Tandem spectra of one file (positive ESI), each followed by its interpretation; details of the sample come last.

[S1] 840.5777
840.573|56 <C46H83NO10P+ precursor>; 823.548|41 <C46H80O10P+ (loss of NH3)>; 805.533|12 <C46H78O9P+ (loss of H2O + NH3)>; 781.450|7; 651.534|4; 387.289|63 <C25H39O3+>; 363.287|4 <C23H39O3+>; 339.288|100 <C21H39O3+>; 337.275|5 <C21H37O3+>; 184.072|4 <C5H15NO4P+>
Call: Likely formula C46H79O10P ([M+NH4]+, ion C46H83NO10P+). Likely class: Glycerophospholipids. Eluted at 5.5 min.

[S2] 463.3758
463.375|85 <C29H51O4+ precursor>; 446.129|6; 445.369|100 <C29H49O3+ (loss of H2O)>; 427.356|10 <C29H47O2+ (loss of 2 H2O)>; 406.401|17; 403.357|18 <C27H47O2+ (loss of C2H4O2)>; 399.361|23 <C28H47O+ (loss of CH2O2 + H2O)>; 385.356|5; 338.341|7; 177.091|27 <C11H13O2+>
Call: Likely formula C29H50O4 ([M+H]+, ion C29H51O4+). Eluted at 5.5 min.
Structure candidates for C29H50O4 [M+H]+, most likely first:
CC1=C(C)C(=O)C2(CCC(C)(O)CCCC(C)CCCC(C)CCCC(C)C)OC2(C)C1=O 12%
Alpha-Tocospiro A, CC(=O)C1(O)C(C)=C(C)C(=O)C12CCC(C)(CCCC(C)CCCC(C)CCCC(C)C)O2 11%
CC1=C(CCC(C)(O)CCCC(C)CCCC(C)CCCC(C)C)C(=O)C2(C)OC2(C)C1=O 11%
CC(=O)C12OC(C)(CCCC(C)CCCC(C)CCCC(C)C)CCC1(O)C(=O)C(C)=C2C 5%
CC1=C2CCC(C)(CCCC(C)CCCC(C)CCCC(C)C)OC23OC3(C)C(C)(O)C1=O 3%
something else 58%

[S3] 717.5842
717.591|32 <C40H82N2O6P+ precursor>; 658.451|4; 185.077|14; 184.073|100 <C5H15NO4P+>; 125.000|3
Call: Likely formula C40H81N2O6P ([M+H]+, ion C40H82N2O6P+). Likely class: Sphingolipids. Eluted at 5.5 min.

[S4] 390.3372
390.333|100 <C23H45NNaO2+ precursor>; 373.321|2; 370.260|2; 320.291|60 <C19H39NNaO+ (loss of C4H6O)>; 304.322|2; 279.158|4; 167.032|5; 149.022|16
Call: Ion formula C23H45NNaO2+; adduct and structure open. Another ion of the same compound would help confirm this. Eluted at 5.6 min.

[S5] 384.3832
384.384|100 <C24H50NO2+ precursor>; 366.373|10 <C24H48NO+ (loss of H2O)>; 326.341|3 <C21H44NO+ (loss of C3H6O)>; 311.190|2; 298.312|5 <C19H40NO+ (loss of C5H10O)>; 293.180|5; 282.316|10 <C19H40N+>; 280.301|4 <C19H38N+>; 142.123|2 <C8H16NO+>; 59.051|8
Call: Ion formula C24H50NO2+; adduct and structure open. Eluted at 5.6 min.

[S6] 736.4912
730.535|2; 677.474|8; 595.472|100 <C39H63O4+>; 553.480|7 <C34H65O5+>; 551.503|50 <C35H67O4+>; 547.471|10 <C35H63O4+>; 476.313|3; 309.244|4; 184.074|10
Call: Ion formula C41H71NO8P+; adduct and structure open. Likely class: Glycerophospholipids. Eluted at 5.6 min.

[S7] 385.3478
385.346|100 <C27H45O+ precursor>; 367.337|36 <C27H43+ (loss of H2O)>; 311.190|6; 294.183|11; 293.178|23; 255.209|6 <C19H27+>; 179.180|5 <C13H23+>; 177.128|4 <C12H17O+>; 173.129|5; 159.115|5 <C12H15+>
Call: Ion formula C27H45O+; adduct and structure open. Likely class: Steroids and steroid derivatives. Eluted at 5.7 min.

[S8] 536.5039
536.506|100 <C34H66NO3+ precursor>; 518.493|27 <C34H64NO2+ (loss of H2O)>; 506.492|13 <C33H64NO2+ (loss of CH2O)>; 476.300|75; 420.239|31; 364.176|31; 363.174|15; 282.279|11 <C18H36NO+>; 264.269|64 <C18H34N+>; 252.268|13 <C17H34N+>
Call: Lipid: Cer 18:1;O2/16:1 (C34H65NO3, [M+H]+). Double-bond positions are not determined. Eluted at 5.7 min.

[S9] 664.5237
664.526|100 <C36H75NO7P+ precursor>; 662.418|1; 647.471|1; 549.487|26 <C35H65O4+>; 523.467|2; 184.073|36 <C5H15NO4P+>
Call: Lipid: PC O-28:0 (C36H74NO7P, [M+H]+). Eluted at 5.8 min.

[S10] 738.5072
738.507|71 <C41H73NO8P+ precursor>; 597.488|100 <C39H65O4+>; 311.258|10 <C19H35O3+>
Call: Ion formula C41H73NO8P+; adduct and structure open. Likely class: Glycerophospholipids. Eluted at 5.9 min.

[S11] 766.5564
749.534|9 <C40H78O10P+ (loss of NH3)>; 707.462|2; 625.520|11 <C34H74O7P+>; 583.468|2; 577.518|100 <C37H69O4+>; 339.289|3
Call: PG 34:1, C40H77O10P, [M+NH4]+; phosphatidylglycerol (or its isomer BMP) by its class-specific fragments. Eluted at 5.9 min.

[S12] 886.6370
886.638|100 <C52H89NO8P+ precursor>; 883.784|1; 869.468|1; 826.505|1; 826.468|2; 804.551|3 <C46H79NO8P+ (loss of C6H10)>; 728.509|1; 703.575|12; 701.550|4; 184.073|11 <C5H15NO4P+>
Call: phosphatidylcholine; PC 44:8; C52H88NO8P; [M+H]+. Eluted at 5.9 min.

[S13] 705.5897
705.589|78 <C39H82N2O6P+ precursor>; 703.322|6; 687.578|3; 184.957|6; 184.073|100 <C5H15NO4P+>; 125.000|8 <C2H6O4P+>; 86.098|4
Call: Lipid: SM 34:0;O2 (C39H81N2O6P, [M+H]+). Only the total of carbons and double bonds is known. Eluted at 6.1 min.

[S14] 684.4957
684.495|100 <C38H71NO7P+ precursor>; 543.476|10 <C36H63O3+>; 522.518|5; 504.504|11; 503.503|6; 363.289|60 <C23H39O3+>; 322.213|29 <C15H33NO4P+>; 266.275|13; 265.272|32; 264.269|26 <C18H34N+>
Call: Likely formula C38H70NO7P ([M+H]+, ion C38H71NO7P+). Likely class: Glycerophospholipids. Eluted at 6.2 min.

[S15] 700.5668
700.576|79 <C40H78NO8+ precursor>; 682.559|100 <C40H76NO7+ (loss of H2O)>; 538.517|6; 520.508|51 <C34H66NO2+>; 504.514|4; 502.498|11 <C34H64NO+>; 282.279|5 <C18H36NO+>; 264.267|54 <C18H34N+>; 252.267|4 <C17H34N+>; 184.072|7
Call: Level 3: C40H77NO8 | [M+H]+ | HexCer 18:1;O2/16:0 or isomer. Belongs to hexosylceramide. Eluted at 6.2 min.

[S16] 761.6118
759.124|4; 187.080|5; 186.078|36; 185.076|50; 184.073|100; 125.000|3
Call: Not annotated. Eluted at 6.3 min.

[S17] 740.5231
740.520|28 <C41H75NO8P+ precursor>; 599.501|100 <C39H67O4+>; 313.274|15 <C19H37O3+>; 311.258|3
Call: Level 3: PE 36:4 | C41H74NO8P | [M+H]+. Sum composition; the individual chains are not resolved. Eluted at 6.3 min.

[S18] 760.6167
758.126|9; 186.078|31; 185.076|57; 184.074|100 <C5H15NO4P+>; 125.000|6 <C2H6O4P+>; 86.098|3
Call: [M+H]+ of PC O-35:1, C43H86NO7P (rule-based lipid annotation). Eluted at 6.4 min.

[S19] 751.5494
747.563|2; 579.532|100 <C37H71O4+>; 327.288|3; 186.077|3; 185.076|6; 184.073|22; 125.001|2
Call: Likely formula C40H79O10P ([M+H]+, ion C40H80O10P+). Likely class: Glycerophospholipids. Eluted at 6.4 min.

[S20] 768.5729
751.546|7 <C40H80O10P+ (loss of NH3)>; 709.477|12; 627.525|52; 626.521|6; 625.518|5 <C34H74O7P+>; 585.484|9 <C38H65O4+>; 579.534|100 <C37H71O4+>; 563.503|3; 327.287|2
Call: [M+NH4]+ of PG 34:0, C40H79O10P (rule-based lipid annotation). Only the total of carbons and double bonds is known. Eluted at 6.4 min.

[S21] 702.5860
702.588|39 <C40H80NO8+ precursor>; 561.488|10; 540.535|100 <C34H70NO3+>; 522.524|74 <C34H68NO2+>; 504.514|3 <C34H66NO+>; 302.306|3; 284.294|9 <C18H38NO+>; 266.285|2 <C18H36N+>; 256.262|2 <C16H34NO+>
Call: Level 3: C40H79NO8 | [M+H]+ | HexCer 34:0;O2 or isomer. Belongs to hexosylceramide. Eluted at 6.4 min.

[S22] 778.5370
778.539|94 <C44H77NO8P+ precursor>; 637.518|100 <C42H69O4+>; 593.549|16 <C38H73O4+>; 579.533|4 <C37H71O4+>; 184.073|5 <C5H15NO4P+>
Call: Ion formula C44H77NO8P+; adduct and structure open. Likely class: Glycerophospholipids. Eluted at 6.5 min.

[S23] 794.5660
794.566|100 <C43H82NNaO8P+ precursor>; 735.492|12 <C40H73NaO8P+ (loss of C3H9N)>; 653.540|17; 652.537|2; 651.532|1; 625.519|1; 611.500|10; 589.518|3; 184.073|2; 146.982|2 <C2H5NaO4P+>
Call: Ion formula C43H82NNaO8P+; adduct and structure open. Likely class: Glycerophospholipids. Eluted at 6.6 min.

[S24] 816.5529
816.562|100 <C47H79NO8P+ precursor>; 756.550|2; 675.535|70 <C45H71O4+>; 631.565|72 <C41H75O4+>; 630.553|2; 184.074|4 <C5H15NO4P+>
Call: Level 4: C47H79NO8P+. Eluted at 6.6 min.

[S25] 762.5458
760.136|11; 186.077|34 <C8H12NO4+>; 185.075|57; 184.072|100 <C5H15NO4P+>; 124.999|7 <C2H6O4P+>; 86.097|3
Call: Lipid: PC O-36:7 (C44H76NO7P, [M+H]+). Eluted at 6.7 min.

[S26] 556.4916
556.494|18 <C33H66NO5+ precursor>; 539.470|5 <C33H63O5+ (loss of NH3)>; 521.456|100 <C33H61O4+ (loss of H2O + NH3)>; 339.288|6 <C21H39O3+>; 313.272|12 <C19H37O3+>; 311.258|28 <C19H35O3+>; 285.241|55 <C17H33O3+>; 283.226|7 <C17H31O3+>; 257.210|5 <C15H29O3+>; 211.204|2
Call: [M+NH4]+ of DG 14:0_16:1, C33H62O5 (rule-based lipid annotation). Eluted at 6.9 min.

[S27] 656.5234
656.526|90 <C41H70NO5+ precursor>; 639.498|24 <C41H67O5+ (loss of NH3)>; 621.487|35 <C41H65O4+ (loss of H2O + NH3)>; 591.376|4; 385.273|36 <C25H37O3+>; 368.322|4; 311.257|100 <C19H35O3+>; 311.236|10 <C22H31O+>; 293.226|10 <C22H29+>; 121.100|5 <C9H13+>
Call: Fragments are those of a diacylglycerol. Mass fits DG 16:1_22:6, C41H66O5, as [M+NH4]+. Eluted at 7.1 min.

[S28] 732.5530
732.554|100 <C40H79NO8P+ precursor>; 591.534|70 <C38H71O4+>; 184.072|25 <C5H15NO4P+>
Call: Ion formula C40H79NO8P+; adduct and structure open. Likely class: Glycerophospholipids. Eluted at 7.1 min.

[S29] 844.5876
844.588|100 <C49H83NO8P+ precursor>; 786.600|6; 784.501|2; 703.566|52 <C47H75O4+>; 659.597|39 <C43H79O4+>; 184.072|2
Call: phosphatidylethanolamine; PE 44:8; C49H82NO8P; [M+H]+. Eluted at 7.1 min.

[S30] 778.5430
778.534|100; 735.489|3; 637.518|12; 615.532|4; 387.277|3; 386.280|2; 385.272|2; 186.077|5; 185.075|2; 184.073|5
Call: Unassigned. Eluted at 7.1 min.

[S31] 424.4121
424.414|100 <C27H54NO2+ precursor>; 382.404|19 <C25H52NO+ (loss of C2H2O)>; 368.394|2; 364.392|5 <C25H50N+ (loss of C2H4O2)>; 338.377|37 <C23H48N+ (loss of C4H6O2)>; 324.364|1
Call: Ion formula C27H54NO2+; adduct and structure open. Eluted at 7.2 min.

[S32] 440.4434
440.446|100 <C28H58NO2+ precursor>; 422.437|16 <C28H56NO+ (loss of H2O)>; 382.403|4 <C25H52NO+ (loss of C3H6O)>; 354.374|5 <C23H48NO+ (loss of C5H10O)>; 352.397|1; 338.378|10 <C23H48N+>; 336.358|5; 142.122|2 <C8H16NO+>; 99.079|1; 59.051|3
Call: C28H58NO2+ fits the precursor and fragments; [M+H]+ of C28H57NO2. Structure not assigned. Eluted at 7.2 min.

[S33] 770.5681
770.570|34 <C43H81NO8P+ precursor>; 629.551|100 <C41H73O4+>; 341.306|15 <C21H41O3+>
Call: phosphatidylethanolamine; PE 38:3; C43H80NO8P; [M+H]+. Eluted at 7.4 min.

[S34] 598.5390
598.540|35 <C36H72NO5+ precursor>; 581.516|7 <C36H69O5+ (loss of NH3)>; 563.503|100 <C36H67O4+ (loss of H2O + NH3)>; 339.289|39 <C21H39O3+>; 327.290|22 <C20H39O3+>; 325.274|2; 313.272|3; 311.259|15 <C19H35O3+>; 299.258|37 <C18H35O3+>
Call: diacylglycerol; DG 33:1; C36H68O5; [M+NH4]+. Eluted at 7.7 min.

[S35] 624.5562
624.555|31 <C38H74NO5+ precursor>; 589.519|100 <C38H69O4+ (loss of H2O + NH3)>; 565.566|11; 537.536|9; 339.289|57 <C21H39O3+>; 327.290|9 <C20H39O3+>; 325.274|23 <C20H37O3+>; 313.272|8 <C19H37O3+>; 88.112|34; 59.062|14
Call: Ion formula C38H74NO5+; adduct and structure open. Likely class: Glycerolipids. Eluted at 7.9 min.

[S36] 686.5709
686.571|100 <C43H76NO5+ precursor>; 669.545|28 <C43H73O5+ (loss of NH3)>; 651.536|26 <C43H71O4+ (loss of H2O + NH3)>; 385.270|2; 363.289|46 <C23H39O3+>; 341.305|11 <C21H41O3+>; 339.289|15 <C21H39O3+>; 289.252|5 <C20H33O+>; 271.242|6 <C20H31+>; 205.196|3 <C15H25+>
Call: diacylglycerol; DG 20:3_20:3; C43H72O5; [M+NH4]+. Eluted at 7.9 min.

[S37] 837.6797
837.682|100 <C47H95N2NaO6P+ precursor>; 778.608|24 <C44H86NNaO6P+ (loss of C3H9N)>; 654.615|11; 146.981|1
Call: Likely formula C47H95N2O6P ([M+Na]+, ion C47H95N2NaO6P+). Likely class: Sphingolipids. Eluted at 8.1 min.

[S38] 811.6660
811.662|100 <C45H93N2NaO6P+ precursor>; 809.024|2; 752.590|23 <C42H84NNaO6P+ (loss of C3H9N)>; 752.527|16; 628.599|9; 628.534|9; 627.532|2; 606.551|4; 184.073|11; 146.981|2
Call: [M+Na]+ of SM 40:0;O2, C45H93N2O6P. Another ion of the same compound would help confirm this. Eluted at 8.1 min.

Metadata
Source: Homo sapiens
Sample metadata: method: QTOF positive mode; dose: 200 uM; time: 24 h; material: cells; strain: Huh7 Lok cell line; treatment: oleic acid; medium: delipidated serum DMEM; genotype: empty vector
Title: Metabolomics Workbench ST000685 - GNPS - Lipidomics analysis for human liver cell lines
